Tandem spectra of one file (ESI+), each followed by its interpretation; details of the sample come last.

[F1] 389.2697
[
{"mz": 133.1003, "i": 3.10} C10H13+,
{"mz": 159.1174, "i": 6.77} C12H15+,
{"mz": 199.1462, "i": 3.48},
{"mz": 253.1954, "i": 15.56},
{"mz": 254.2007, "i": 4.31},
{"mz": 271.2054, "i": 4.86} C19H27O+ (loss of C5H10O3),
{"mz": 307.2421, "i": 6.52},
{"mz": 325.2550, "i": 5.20} C23H33O+ (loss of CH2O2 + H2O),
{"mz": 335.2386, "i": 8.40} C24H31O+ (loss of 3 H2O),
{"mz": 353.2487, "i": 57.47} C24H33O2+ (loss of 2 H2O),
{"mz": 371.2607, "i": 74.12} C24H35O3+ (loss of H2O),
{"mz": 372.3191, "i": 4.00},
{"mz": 389.2685, "i": 100.00} C24H37O4+ precursor
]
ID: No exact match. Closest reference: 12-Ketolithocholic acid, CC(CCC(=O)O)C1CCC2C3CCC4CC(O)CCC4(C)C3CC(=O)C12C ([M+H-H2O]+ 373.2737), shifted by +15.9949 (+O). Ion formula C24H37O4+. The scaffold is a hypothesis. RT 4.9 min.

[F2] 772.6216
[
{"mz": 89.0610, "i": 0.82},
{"mz": 133.0831, "i": 1.02},
{"mz": 177.1136, "i": 0.90},
{"mz": 184.0738, "i": 13.58} C5H15NO4P+,
{"mz": 221.1343, "i": 0.88} C17H17+,
{"mz": 531.3962, "i": 1.33},
{"mz": 613.4813, "i": 1.01},
{"mz": 654.4156, "i": 1.19},
{"mz": 712.3475, "i": 0.90},
{"mz": 754.5327, "i": 3.64},
{"mz": 754.5615, "i": 2.21},
{"mz": 755.5915, "i": 9.34} C44H84O7P+ (loss of NH3),
{"mz": 770.1031, "i": 0.94},
{"mz": 772.6154, "i": 100.00} C44H87NO7P+ precursor
]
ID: Level 3: PC O-36:2 | C44H86NO7P | [M+H]+. RT 4.1 min.

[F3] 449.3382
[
{"mz": 59.0619, "i": 16.89},
{"mz": 104.9915, "i": 7.68},
{"mz": 315.2288, "i": 6.01} C16H31N2O4+ (loss of C10H14),
{"mz": 367.2816, "i": 100.00} C22H39O4+ (loss of C4H6N2),
{"mz": 389.2644, "i": 24.28},
{"mz": 449.3386, "i": 33.94} C26H45N2O4+ precursor
]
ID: Ion formula C26H45N2O4+; adduct and structure open. Another ion of the same compound would help confirm this. (p = 0.94). RT 3.2 min.

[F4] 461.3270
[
{"mz": 59.0634, "i": 1.42},
{"mz": 71.0638, "i": 0.97},
{"mz": 191.1136, "i": 0.85},
{"mz": 373.3056, "i": 9.23} C23H42NaO2+ (loss of C3H4O3),
{"mz": 383.3319, "i": 1.51} C25H44NaO+ (loss of CH2O4),
{"mz": 400.9557, "i": 1.23},
{"mz": 401.3189, "i": 0.92},
{"mz": 401.3522, "i": 3.39},
{"mz": 417.3352, "i": 19.84} C25H46NaO3+ (loss of CO2),
{"mz": 419.3624, "i": 3.62},
{"mz": 426.3326, "i": 0.95},
{"mz": 443.3638, "i": 1.94},
{"mz": 444.2902, "i": 1.30},
{"mz": 461.3270, "i": 100.00} C26H46NaO5+ precursor
]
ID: Likely formula C26H46O5 ([M+Na]+, ion C26H46NaO5+). Another ion of the same compound would help confirm this. (p = 0.92). RT 4.1 min.

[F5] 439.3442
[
{"mz": 127.0738, "i": 4.43},
{"mz": 189.1629, "i": 3.26} C14H21+,
{"mz": 315.3061, "i": 17.81} C23H39+ (loss of C3H8O5),
{"mz": 317.3174, "i": 4.04} C23H41+ (loss of C3H6O5),
{"mz": 333.3142, "i": 30.00} C23H41O+ (loss of C3H6O4),
{"mz": 335.3327, "i": 4.75} C23H43O+ (loss of C3H4O4),
{"mz": 351.3250, "i": 35.16} C23H43O2+ (loss of C3H4O3),
{"mz": 361.3119, "i": 20.12} C24H41O2+ (loss of C2H6O3),
{"mz": 377.3388, "i": 4.60} C25H45O2+ (loss of CH2O3),
{"mz": 379.3204, "i": 12.27} C24H43O3+ (loss of C2H4O2),
{"mz": 395.3516, "i": 11.93} C25H47O3+ (loss of CO2),
{"mz": 398.2914, "i": 5.18},
{"mz": 421.3294, "i": 9.88} C26H45O4+ (loss of H2O),
{"mz": 439.3433, "i": 100.00} C26H47O5+ precursor
]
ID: Likely formula C26H46O5 ([M+H]+, ion C26H47O5+). (p = 0.92). RT 4.1 min.
Candidates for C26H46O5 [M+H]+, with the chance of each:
- 0.46 CCCCCCCCCCCCCCCCCC=C1CC(CO)(COC(C)=O)OC1=O
- 0.54 other

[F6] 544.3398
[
{"mz": 104.1070, "i": 13.01} C5H14NO+,
{"mz": 146.9812, "i": 6.51} C2H5NaO4P+,
{"mz": 339.2913, "i": 9.72} C21H39O3+,
{"mz": 485.2657, "i": 88.28} C23H43NaO7P+ (loss of C3H9N),
{"mz": 544.3389, "i": 100.00} C26H52NNaO7P+ precursor
]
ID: Ion formula C26H52NNaO7P+; adduct and structure open. (p = 1.00). RT 1.8 min.

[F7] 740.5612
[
{"mz": 184.0724, "i": 12.71} C5H15NO4P+,
{"mz": 599.5062, "i": 25.49} C39H67O4+ (loss of C3H12NO3P),
{"mz": 740.5577, "i": 100.00} C42H79NO7P+ precursor
]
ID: Ion formula C42H79NO7P+; adduct and structure open. (p = 0.91). RT 6.1 min.

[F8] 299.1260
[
{"mz": 57.0702, "i": 5.74},
{"mz": 96.9503, "i": 13.18} H2O2PS+,
{"mz": 130.9373, "i": 68.36} H4O2PS2+ (loss of C12H24),
{"mz": 151.0278, "i": 6.49},
{"mz": 152.0313, "i": 6.67},
{"mz": 153.0145, "i": 9.64} C4H10O2PS+ (loss of C8H18S),
{"mz": 187.0005, "i": 100.00} C4H12O2PS2+ (loss of C8H16),
{"mz": 216.9459, "i": 8.44},
{"mz": 219.0222, "i": 4.95},
{"mz": 243.0639, "i": 42.26} C8H20O2PS2+ (loss of C4H8),
{"mz": 257.9729, "i": 8.27},
{"mz": 280.9313, "i": 7.87},
{"mz": 282.2222, "i": 5.84},
{"mz": 299.1279, "i": 83.74} C12H28O2PS2+ precursor
]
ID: Likely formula C12H27O2PS2 ([M+H]+, ion C12H28O2PS2+). (p = 0.91). RT 0.1 min.
Candidates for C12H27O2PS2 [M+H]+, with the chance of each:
- 0.08 1-bis(butylsulfanyl)phosphoryloxybutane, CCCCOP(=O)(SCCCC)SCCCC
- 0.08 CC(C)COP(=O)(SCC(C)C)SCC(C)C
- 0.03 2-bis(butan-2-ylsulfanyl)phosphoryloxybutane, CCC(C)OP(=O)(SC(C)CC)SC(C)CC
- 0.81 other

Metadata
Species: Mus musculus
Study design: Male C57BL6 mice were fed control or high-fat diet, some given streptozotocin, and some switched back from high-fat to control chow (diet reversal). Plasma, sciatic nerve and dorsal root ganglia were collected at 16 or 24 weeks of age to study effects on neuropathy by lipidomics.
This injection: material: plasma; strain: C57BL/6; treatment: high-fat diet; time: 24 weeks of age
Study: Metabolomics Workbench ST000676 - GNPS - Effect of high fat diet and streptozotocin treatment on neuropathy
